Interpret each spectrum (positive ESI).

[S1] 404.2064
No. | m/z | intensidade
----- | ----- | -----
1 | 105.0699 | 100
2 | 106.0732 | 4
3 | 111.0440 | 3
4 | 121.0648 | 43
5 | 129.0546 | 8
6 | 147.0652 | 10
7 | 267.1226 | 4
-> Ion C22H30NO6+, likely [M+NH4]+ of C22H26O6; structure open. It comes off at 351 s.
Candidates for C22H26O6 [M+NH4]+, with the chance of each: Cc1ccc(C2OC3COC(c4ccc(C)cc4)OC3C(C(O)CO)O2)cc1 (47%) | Cc1ccc(C2OCC(C(O)C(O)C3COC(c4ccc(C)cc4)O3)O2)cc1 (9%) | Cc1ccccc1C1OC2COC(c3ccccc3C)OC2C(C(O)CO)O1 (4%) | Cc1ccc(C2OCC(C3OC(c4ccc(C)cc4)OC3C(O)CO)O2)cc1 (3%) | none of these (37%)
Peak assignments: 105.0699 C8H9+ | 121.0648 C8H9O+ | 129.0546 C6H9O3+ | 147.0652 C6H11O4+

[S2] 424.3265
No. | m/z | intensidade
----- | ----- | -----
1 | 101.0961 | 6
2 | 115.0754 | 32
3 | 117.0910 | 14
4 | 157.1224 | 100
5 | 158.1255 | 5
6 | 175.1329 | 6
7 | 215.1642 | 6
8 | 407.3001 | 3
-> Ion C21H46NO7+, likely [M+NH4]+ of C21H42O7; structure open. Likely class: Organooxygen compounds. It comes off at 359 s.
Candidates for C21H42O7 [M+NH4]+, with the chance of each: C=CCOCC(C)OCC(C)OCC(C)OCC(C)OCC(C)OCC(C)O (46%) | none of these (54%)
Peak assignments: 101.0961 C6H13O+ | 115.0754 C6H11O2+ | 117.0910 C6H13O2+ | 157.1224 C9H17O2+ | 175.1329 C9H19O3+ | 215.1642 C12H23O3+

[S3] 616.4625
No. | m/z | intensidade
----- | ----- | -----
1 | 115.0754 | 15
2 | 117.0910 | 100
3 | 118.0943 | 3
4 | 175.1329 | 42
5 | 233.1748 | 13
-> PPG (10), CC(O)COC(C)COC(C)COC(C)COC(C)COC(C)COC(C)COC(C)COC(C)COC(C)CO or a close isomer (C30H62O11, [M+NH4]+). Likely class: Organooxygen compounds. It comes off at 360 s.
Candidates for C30H62O11 [M+NH4]+, with the chance of each: PPG (10), CC(O)COC(C)COC(C)COC(C)COC(C)COC(C)COC(C)COC(C)COC(C)COC(C)CO (48%) | CC(O)COC(C)COC(C)COC(C)COC(C)COCC(C)OCC(C)OCC(C)OCC(C)OCC(C)O (10%) | none of these (42%)
Peak assignments: 115.0754 C6H11O2+ | 117.0910 C6H13O2+ | 175.1329 C9H19O3+ | 233.1748 C12H25O4+

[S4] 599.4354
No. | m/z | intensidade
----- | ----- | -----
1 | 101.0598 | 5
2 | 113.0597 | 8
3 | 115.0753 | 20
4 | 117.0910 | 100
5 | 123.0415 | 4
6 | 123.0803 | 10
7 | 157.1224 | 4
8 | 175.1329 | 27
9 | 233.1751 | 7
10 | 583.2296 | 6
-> PPG (10), CC(O)COC(C)COC(C)COC(C)COC(C)COC(C)COC(C)COC(C)COC(C)COC(C)CO or a close isomer (C30H62O11, [M+H]+). Likely class: Organooxygen compounds. It comes off at 360 s.
Candidates for C30H62O11 [M+H]+, with the chance of each: PPG (10), CC(O)COC(C)COC(C)COC(C)COC(C)COC(C)COC(C)COC(C)COC(C)COC(C)CO (48%) | CC(O)COC(C)COC(C)COC(C)COC(C)COCC(C)OCC(C)OCC(C)OCC(C)OCC(C)O (9%) | none of these (43%)
Peak assignments: 101.0598 C5H9O2+ | 113.0597 C6H9O2+ | 115.0753 C6H11O2+ | 117.0910 C6H13O2+ | 123.0803 C8H11O+ | 157.1224 C9H17O2+ | 175.1329 C9H19O3+ | 233.1751 C12H25O4+

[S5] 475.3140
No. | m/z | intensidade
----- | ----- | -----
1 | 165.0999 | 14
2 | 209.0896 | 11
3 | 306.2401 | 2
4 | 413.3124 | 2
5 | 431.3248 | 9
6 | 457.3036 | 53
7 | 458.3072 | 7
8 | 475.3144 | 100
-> Ion C25H44N2NaO5+, likely [M+Na]+ of C25H44N2O5; structure open. It comes off at 366 s.
Peak assignments: 165.0999 C7H14N2NaO+ | 209.0896 C8H14N2NaO3+ | 431.3248 C24H44N2NaO3+ loss of CO2 | 457.3036 C25H42N2NaO4+ loss of H2O | 475.3144 C25H44N2NaO5+ (precursor)

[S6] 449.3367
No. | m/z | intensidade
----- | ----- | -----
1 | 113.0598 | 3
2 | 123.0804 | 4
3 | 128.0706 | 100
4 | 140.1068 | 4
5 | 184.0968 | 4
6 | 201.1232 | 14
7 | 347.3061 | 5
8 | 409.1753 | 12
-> Ion formula probably C26H45N2O4+. It comes off at 387 s.
Peak assignments: 128.0706 C6H10NO2+ | 184.0968 C9H14NO3+ | 201.1232 C9H17N2O3+ | 347.3061 C22H39N2O+

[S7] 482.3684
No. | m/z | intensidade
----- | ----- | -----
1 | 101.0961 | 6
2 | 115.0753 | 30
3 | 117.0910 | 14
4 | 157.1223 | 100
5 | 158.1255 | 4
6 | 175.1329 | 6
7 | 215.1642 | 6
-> Ion C24H52NO8+, likely [M+NH4]+ of C24H48O8; structure open. Likely class: Organooxygen compounds. It comes off at 392 s.
Candidates for C24H48O8 [M+NH4]+, with the chance of each: C=CCOCC(C)OCC(C)OCC(C)OCC(C)OCC(C)OCC(C)OCC(C)O (in silico) (17%) | none of these (83%)
Peak assignments: 101.0961 C6H13O+ | 115.0753 C6H11O2+ | 117.0910 C6H13O2+ | 157.1223 C9H17O2+ | 175.1329 C9H19O3+ | 215.1642 C12H23O3+

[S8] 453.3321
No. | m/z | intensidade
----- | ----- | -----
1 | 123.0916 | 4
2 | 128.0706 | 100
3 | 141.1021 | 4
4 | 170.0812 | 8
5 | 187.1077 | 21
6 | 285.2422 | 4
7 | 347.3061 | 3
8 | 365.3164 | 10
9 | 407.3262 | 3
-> The ion is C25H45N2O5+. It comes off at 403 s.
Peak assignments: 128.0706 C6H10NO2+ | 141.1021 C7H13N2O+ | 170.0812 C8H12NO3+ | 187.1077 C8H15N2O3+ | 285.2422 C17H33O3+ | 365.3164 C22H41N2O2+ loss of C3H4O3

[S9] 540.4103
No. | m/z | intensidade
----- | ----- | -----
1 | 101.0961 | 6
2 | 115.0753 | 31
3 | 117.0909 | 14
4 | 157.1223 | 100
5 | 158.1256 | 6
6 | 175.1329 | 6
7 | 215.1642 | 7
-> Ion C27H58NO9+, likely [M+NH4]+ of C27H54O9; structure open. Likely class: Organooxygen compounds. It comes off at 420 s.
Candidates for C27H54O9 [M+NH4]+, with the chance of each: C=CCOCC(C)OCC(C)OCC(C)OCC(C)OCC(C)OCC(C)OCC(C)OCC(C)O (in silico) (14%) | C=CCOC(C)COC(C)COC(C)COC(C)COC(C)COC(C)COC(C)COC(C)CO (in silico) (4%) | none of these (82%)
Peak assignments: 101.0961 C6H13O+ | 115.0753 C6H11O2+ | 117.0909 C6H13O2+ | 157.1223 C9H17O2+ | 175.1329 C9H19O3+ | 215.1642 C12H23O3+

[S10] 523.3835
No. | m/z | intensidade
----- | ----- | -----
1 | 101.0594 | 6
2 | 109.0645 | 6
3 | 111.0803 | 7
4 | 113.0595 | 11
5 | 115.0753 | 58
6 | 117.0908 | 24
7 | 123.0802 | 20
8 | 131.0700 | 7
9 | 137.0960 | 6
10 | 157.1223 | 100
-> The ion is C27H55O9+. This ion alone may not settle the call. It comes off at 422 s.
Peak assignments: 101.0594 C5H9O2+ | 109.0645 C7H9O+ | 111.0803 C7H11O+ | 113.0595 C6H9O2+ | 115.0753 C6H11O2+ | 117.0908 C6H13O2+ | 123.0802 C8H11O+ | 131.0700 C6H11O3+ | 137.0960 C9H13O+ | 157.1223 C9H17O2+

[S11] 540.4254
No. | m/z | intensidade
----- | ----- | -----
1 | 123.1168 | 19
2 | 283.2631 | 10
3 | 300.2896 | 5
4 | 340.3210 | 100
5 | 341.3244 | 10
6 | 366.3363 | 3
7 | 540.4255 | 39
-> The ion is C31H58NO6+. Likely class: Fatty Acyls. It comes off at 456 s.
Peak assignments: 123.1168 C9H15+ | 283.2631 C18H35O2+ | 300.2896 C18H38NO2+ | 340.3210 C21H42NO2+ | 540.4255 C31H58NO6+ (precursor)

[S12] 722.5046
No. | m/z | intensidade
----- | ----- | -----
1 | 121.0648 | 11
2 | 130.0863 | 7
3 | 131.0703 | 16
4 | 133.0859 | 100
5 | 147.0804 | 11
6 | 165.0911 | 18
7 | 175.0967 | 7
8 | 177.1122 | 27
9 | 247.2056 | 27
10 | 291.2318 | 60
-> The ion is C37H72NO12+. Likely class: Phenol ethers. It comes off at 458 s.
Peak assignments: 121.0648 C8H9O+ | 131.0703 C6H11O3+ | 133.0859 C6H13O3+ | 147.0804 C10H11O+ | 165.0911 C10H13O2+ | 175.0967 C8H15O4+ | 177.1122 C8H17O4+ | 247.2056 C17H27O+ | 291.2318 C19H31O2+

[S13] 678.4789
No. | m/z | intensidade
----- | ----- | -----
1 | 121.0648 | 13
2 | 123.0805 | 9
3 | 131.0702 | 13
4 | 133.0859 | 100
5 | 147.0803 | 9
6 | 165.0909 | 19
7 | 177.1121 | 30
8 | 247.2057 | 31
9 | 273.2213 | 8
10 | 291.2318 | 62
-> The ion is C35H68NO11+. Likely class: Phenol ethers. It comes off at 459 s.
Peak assignments: 121.0648 C8H9O+ | 123.0805 C8H11O+ | 131.0702 C6H11O3+ | 133.0859 C6H13O3+ | 147.0803 C10H11O+ | 165.0909 C10H13O2+ | 177.1121 C8H17O4+ | 247.2057 C17H27O+ | 273.2213 C19H29O+ | 291.2318 C19H31O2+

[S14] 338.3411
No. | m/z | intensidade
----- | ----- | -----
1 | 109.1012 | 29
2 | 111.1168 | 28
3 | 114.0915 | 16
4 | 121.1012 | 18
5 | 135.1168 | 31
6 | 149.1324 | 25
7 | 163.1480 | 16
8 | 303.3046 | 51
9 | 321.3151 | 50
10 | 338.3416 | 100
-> The ion is C22H44NO+. Likely class: Fatty Acyls. It comes off at 510 s.
Peak assignments: 109.1012 C8H13+ | 111.1168 C8H15+ | 114.0915 C6H12NO+ | 121.1012 C9H13+ | 135.1168 C10H15+ | 149.1324 C11H17+ | 163.1480 C12H19+ | 303.3046 C22H39+ loss of H2O + NH3 | 321.3151 C22H41O+ loss of NH3 | 338.3416 C22H44NO+ (precursor)

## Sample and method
Species: Streptomyces sp.
Mass spectrometer: Q Exactive
Preparation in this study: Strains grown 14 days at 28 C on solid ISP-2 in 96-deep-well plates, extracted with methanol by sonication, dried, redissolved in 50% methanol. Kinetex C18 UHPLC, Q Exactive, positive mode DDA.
This injection: material: culture extract; medium: ISP-2 agar; method: C18 reversed phase, positive mode DDA, Q Exactive; extract: methanol; time: 14 days
Project: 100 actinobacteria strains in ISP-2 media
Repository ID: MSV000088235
